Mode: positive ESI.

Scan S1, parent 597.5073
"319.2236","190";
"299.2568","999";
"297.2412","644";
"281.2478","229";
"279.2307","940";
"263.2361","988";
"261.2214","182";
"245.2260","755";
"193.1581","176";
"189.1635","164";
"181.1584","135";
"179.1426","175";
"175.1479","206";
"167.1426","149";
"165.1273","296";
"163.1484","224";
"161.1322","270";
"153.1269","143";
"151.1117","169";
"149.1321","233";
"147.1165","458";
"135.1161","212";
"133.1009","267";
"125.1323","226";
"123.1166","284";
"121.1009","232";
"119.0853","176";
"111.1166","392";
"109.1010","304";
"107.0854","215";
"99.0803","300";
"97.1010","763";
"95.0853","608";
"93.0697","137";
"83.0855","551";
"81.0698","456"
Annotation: Composition C36H69O6+; not identified further. tR 7.3 min.
Peaks:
299.2568: C18H35O3+
297.2412: C18H33O3+
281.2478: C18H33O2+
279.2307: C18H31O2+
263.2361: C18H31O+
261.2214: C18H29O+
245.2260: C18H29+
193.1581: C13H21O+
189.1635: C14H21+
181.1584: C12H21O+
179.1426: C12H19O+
175.1479: C13H19+
167.1426: C11H19O+
165.1273: C11H17O+
163.1484: C12H19+
161.1322: C12H17+
153.1269: C10H17O+
151.1117: C10H15O+
149.1321: C11H17+
147.1165: C11H15+
135.1161: C10H15+
133.1009: C10H13+
125.1323: C9H17+
123.1166: C9H15+
121.1009: C9H13+
119.0853: C9H11+
111.1166: C8H15+
109.1010: C8H13+
107.0854: C8H11+
99.0803: C6H11O+
97.1010: C7H13+
95.0853: C7H11+
93.0697: C7H9+
83.0855: C6H11+
81.0698: C6H9+

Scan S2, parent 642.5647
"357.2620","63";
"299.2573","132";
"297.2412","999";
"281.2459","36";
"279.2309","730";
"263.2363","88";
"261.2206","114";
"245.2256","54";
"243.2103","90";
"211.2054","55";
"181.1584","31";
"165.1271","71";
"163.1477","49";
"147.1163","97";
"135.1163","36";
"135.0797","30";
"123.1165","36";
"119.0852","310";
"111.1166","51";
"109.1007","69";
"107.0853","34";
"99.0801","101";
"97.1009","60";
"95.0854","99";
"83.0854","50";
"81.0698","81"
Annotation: Tentative composition C38H76NO6+. tR 7.4 min.
Peaks:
357.2620: C20H37O5+
299.2573: C18H35O3+
297.2412: C18H33O3+
279.2309: C18H31O2+
263.2363: C18H31O+
261.2206: C18H29O+
245.2256: C18H29+
243.2103: C18H27+
211.2054: C14H27O+
165.1271: C11H17O+
163.1477: C12H19+
147.1163: C11H15+
119.0852: C9H11+
111.1166: C8H15+
109.1007: C8H13+
99.0801: C6H11O+
97.1009: C7H13+
95.0854: C7H11+
83.0854: C6H11+
81.0698: C6H9+

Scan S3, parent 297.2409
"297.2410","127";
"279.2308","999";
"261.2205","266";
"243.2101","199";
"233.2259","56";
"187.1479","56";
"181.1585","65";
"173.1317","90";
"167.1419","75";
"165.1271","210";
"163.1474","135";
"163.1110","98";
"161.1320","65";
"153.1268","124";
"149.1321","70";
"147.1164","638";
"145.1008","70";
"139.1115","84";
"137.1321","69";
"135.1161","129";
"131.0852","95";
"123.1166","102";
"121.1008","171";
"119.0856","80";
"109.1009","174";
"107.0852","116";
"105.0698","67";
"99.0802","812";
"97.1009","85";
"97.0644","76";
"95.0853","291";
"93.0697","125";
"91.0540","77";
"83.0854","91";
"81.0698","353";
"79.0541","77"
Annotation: Composition C18H33O3+; not identified further. May be an in-source fragment of S1. tR 7.4 min.
Peaks:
297.2410: C18H33O3+ precursor
279.2308: C18H31O2+ (loss of H2O)
261.2205: C18H29O+ (loss of 2 H2O)
243.2101: C18H27+ (loss of 3 H2O)
233.2259: C17H29+ (loss of CH2O2 + H2O)
181.1585: C12H21O+ (loss of C6H12O2)
167.1419: C11H19O+ (loss of C7H14O2)
165.1271: C11H17O+ (loss of C7H16O2)
163.1474: C12H19+ (loss of C6H14O3)
163.1110: C11H15O+ (loss of C7H18O2)
161.1320: C12H17+ (loss of C6H16O3)
153.1268: C10H17O+ (loss of C8H16O2)
149.1321: C11H17+ (loss of C7H16O3)
147.1164: C11H15+ (loss of C7H18O3)
145.1008: C11H13+ (loss of C7H20O3)
139.1115: C9H15O+ (loss of C9H18O2)
137.1321: C10H17+ (loss of C8H16O3)
135.1161: C10H15+ (loss of C8H18O3)
131.0852: C10H11+ (loss of C8H22O3)
123.1166: C9H15+ (loss of C9H18O3)
121.1008: C9H13+ (loss of C9H20O3)
119.0856: C9H11+ (loss of C9H22O3)
109.1009: C8H13+ (loss of C10H20O3)
107.0852: C8H11+ (loss of C10H22O3)
105.0698: C8H9+ (loss of C10H24O3)
99.0802: C6H11O+ (loss of C12H22O2)
97.1009: C7H13+
97.0644: C6H9O+
95.0853: C7H11+
93.0697: C7H9+
91.0540: C7H7+
83.0854: C6H11+
81.0698: C6H9+
79.0541: C6H7+

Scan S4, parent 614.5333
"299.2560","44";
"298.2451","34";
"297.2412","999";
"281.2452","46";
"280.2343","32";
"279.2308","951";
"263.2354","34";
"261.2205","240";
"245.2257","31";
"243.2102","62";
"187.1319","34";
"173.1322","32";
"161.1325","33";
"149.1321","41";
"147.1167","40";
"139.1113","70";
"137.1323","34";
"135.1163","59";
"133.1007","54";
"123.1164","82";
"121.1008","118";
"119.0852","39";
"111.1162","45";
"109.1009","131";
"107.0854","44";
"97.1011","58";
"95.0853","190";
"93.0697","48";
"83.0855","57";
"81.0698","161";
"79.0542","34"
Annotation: C36H72NO6+; most likely C36H68O6 as [M+NH4]+. No structure assigned. tR 7.4 min.
Peaks:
299.2560: C18H35O3+
297.2412: C18H33O3+
279.2308: C18H31O2+
261.2205: C18H29O+
243.2102: C18H27+
149.1321: C11H17+
147.1167: C11H15+
139.1113: C9H15O+
135.1163: C10H15+
133.1007: C10H13+
123.1164: C9H15+
121.1008: C9H13+
111.1162: C8H15+
109.1009: C8H13+
107.0854: C8H11+
97.1011: C7H13+
95.0853: C7H11+
93.0697: C7H9+
83.0855: C6H11+
81.0698: C6H9+

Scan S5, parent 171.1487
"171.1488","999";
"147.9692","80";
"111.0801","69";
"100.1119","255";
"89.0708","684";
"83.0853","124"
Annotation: C9H19N2O+; most likely C9H18N2O as [M+H]+. No structure assigned. tR 7.4 min.
Peaks:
171.1488: C9H19N2O+ precursor
111.0801: C7H11O+ (loss of C2H8N2)
100.1119: C6H14N+ (loss of C3H5NO)
89.0708: C3H9N2O+ (loss of C6H10)
83.0853: C6H11+ (loss of C3H8N2O)
Structure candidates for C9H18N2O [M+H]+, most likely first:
1-Cyclohexyl-3-ethylurea, CCNC(=O)NC1CCCCC1: 0.24
2-amino-N-cyclohexylpropanamide, CC(N)C(=O)NC1CCCCC1: 0.07
none of these: 0.69

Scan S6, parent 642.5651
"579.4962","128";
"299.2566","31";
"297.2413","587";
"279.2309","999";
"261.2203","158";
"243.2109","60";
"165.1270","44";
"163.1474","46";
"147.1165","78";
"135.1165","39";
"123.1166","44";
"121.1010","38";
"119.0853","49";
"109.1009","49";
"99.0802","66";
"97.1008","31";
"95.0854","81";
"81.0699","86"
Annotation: Tentative composition C38H76NO6+. tR 7.5 min.
Peaks:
579.4962: C36H67O5+ (loss of C2H9NO)
297.2413: C18H33O3+
279.2309: C18H31O2+
261.2203: C18H29O+
243.2109: C18H27+
165.1270: C11H17O+
163.1474: C12H19+
147.1165: C11H15+
123.1166: C9H15+
119.0853: C9H11+
109.1009: C8H13+
99.0802: C6H11O+
95.0854: C7H11+
81.0699: C6H9+

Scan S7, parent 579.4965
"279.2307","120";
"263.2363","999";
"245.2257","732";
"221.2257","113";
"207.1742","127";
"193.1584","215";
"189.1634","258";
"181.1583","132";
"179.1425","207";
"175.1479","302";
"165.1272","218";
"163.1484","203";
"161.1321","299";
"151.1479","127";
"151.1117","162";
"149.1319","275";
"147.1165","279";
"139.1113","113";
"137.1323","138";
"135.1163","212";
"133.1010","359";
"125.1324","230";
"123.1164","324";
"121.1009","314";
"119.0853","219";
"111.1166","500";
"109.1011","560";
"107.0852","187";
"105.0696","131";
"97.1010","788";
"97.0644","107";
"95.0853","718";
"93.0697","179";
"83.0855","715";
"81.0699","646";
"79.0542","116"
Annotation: Tentative composition C36H67O5+. tR 7.7 min.
Peaks:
279.2307: C18H31O2+
263.2363: C18H31O+
245.2257: C18H29+
221.2257: C16H29+
207.1742: C14H23O+
193.1584: C13H21O+
189.1634: C14H21+
181.1583: C12H21O+
179.1425: C12H19O+
175.1479: C13H19+
165.1272: C11H17O+
163.1484: C12H19+
161.1321: C12H17+
151.1479: C11H19+
151.1117: C10H15O+
149.1319: C11H17+
147.1165: C11H15+
139.1113: C9H15O+
137.1323: C10H17+
135.1163: C10H15+
133.1010: C10H13+
125.1324: C9H17+
123.1164: C9H15+
121.1009: C9H13+
119.0853: C9H11+
111.1166: C8H15+
109.1011: C8H13+
107.0852: C8H11+
105.0696: C8H9+
97.1010: C7H13+
97.0644: C6H9O+
95.0853: C7H11+
93.0697: C7H9+
83.0855: C6H11+
81.0699: C6H9+
79.0542: C6H7+

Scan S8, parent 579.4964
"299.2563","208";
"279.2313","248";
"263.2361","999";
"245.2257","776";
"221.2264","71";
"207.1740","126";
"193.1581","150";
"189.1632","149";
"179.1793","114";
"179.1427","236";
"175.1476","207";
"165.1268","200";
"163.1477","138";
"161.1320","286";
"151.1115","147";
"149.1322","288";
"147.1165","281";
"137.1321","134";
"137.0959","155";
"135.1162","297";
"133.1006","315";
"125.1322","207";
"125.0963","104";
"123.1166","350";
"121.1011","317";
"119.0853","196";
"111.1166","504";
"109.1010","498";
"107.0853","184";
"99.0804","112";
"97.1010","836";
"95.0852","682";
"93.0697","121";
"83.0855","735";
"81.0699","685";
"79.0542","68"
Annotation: Tentative composition C36H67O5+. tR 7.7 min.
Peaks:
299.2563: C18H35O3+
279.2313: C18H31O2+
263.2361: C18H31O+
245.2257: C18H29+
221.2264: C16H29+
207.1740: C14H23O+
193.1581: C13H21O+
189.1632: C14H21+
179.1793: C13H23+
179.1427: C12H19O+
175.1476: C13H19+
165.1268: C11H17O+
163.1477: C12H19+
161.1320: C12H17+
151.1115: C10H15O+
149.1322: C11H17+
147.1165: C11H15+
137.1321: C10H17+
137.0959: C9H13O+
135.1162: C10H15+
133.1006: C10H13+
125.1322: C9H17+
125.0963: C8H13O+
123.1166: C9H15+
121.1011: C9H13+
119.0853: C9H11+
111.1166: C8H15+
109.1010: C8H13+
107.0853: C8H11+
99.0804: C6H11O+
97.1010: C7H13+
95.0852: C7H11+
93.0697: C7H9+
83.0855: C6H11+
81.0699: C6H9+
79.0542: C6H7+

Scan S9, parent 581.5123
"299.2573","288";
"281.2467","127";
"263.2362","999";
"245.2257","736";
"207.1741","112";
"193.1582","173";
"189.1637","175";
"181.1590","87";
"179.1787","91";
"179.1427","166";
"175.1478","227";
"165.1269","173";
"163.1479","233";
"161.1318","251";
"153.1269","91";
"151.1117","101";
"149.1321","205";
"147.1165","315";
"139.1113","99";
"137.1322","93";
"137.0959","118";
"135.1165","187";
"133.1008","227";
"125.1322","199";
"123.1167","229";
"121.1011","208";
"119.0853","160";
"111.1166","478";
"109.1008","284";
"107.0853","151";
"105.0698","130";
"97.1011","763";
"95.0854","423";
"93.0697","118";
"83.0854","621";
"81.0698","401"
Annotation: Tentative composition C36H69O5+. tR 8.0 min.
Peaks:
299.2573: C18H35O3+
281.2467: C18H33O2+
263.2362: C18H31O+
245.2257: C18H29+
207.1741: C14H23O+
193.1582: C13H21O+
189.1637: C14H21+
181.1590: C12H21O+
179.1787: C13H23+
179.1427: C12H19O+
175.1478: C13H19+
165.1269: C11H17O+
163.1479: C12H19+
161.1318: C12H17+
153.1269: C10H17O+
151.1117: C10H15O+
149.1321: C11H17+
147.1165: C11H15+
139.1113: C9H15O+
137.1322: C10H17+
137.0959: C9H13O+
135.1165: C10H15+
133.1008: C10H13+
125.1322: C9H17+
123.1167: C9H15+
121.1011: C9H13+
119.0853: C9H11+
111.1166: C8H15+
109.1008: C8H13+
107.0853: C8H11+
105.0698: C8H9+
97.1011: C7H13+
95.0854: C7H11+
93.0697: C7H9+
83.0854: C6H11+
81.0698: C6H9+

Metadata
Organism: Homo sapiens
Instrument: Q Exactive
Method: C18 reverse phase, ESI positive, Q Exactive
Material: tooth powder
Extract: methanol-water (1:1)
Clinical group: no disease reported
Study: phase2 1000 teeth
Tags: Teeth, Stains
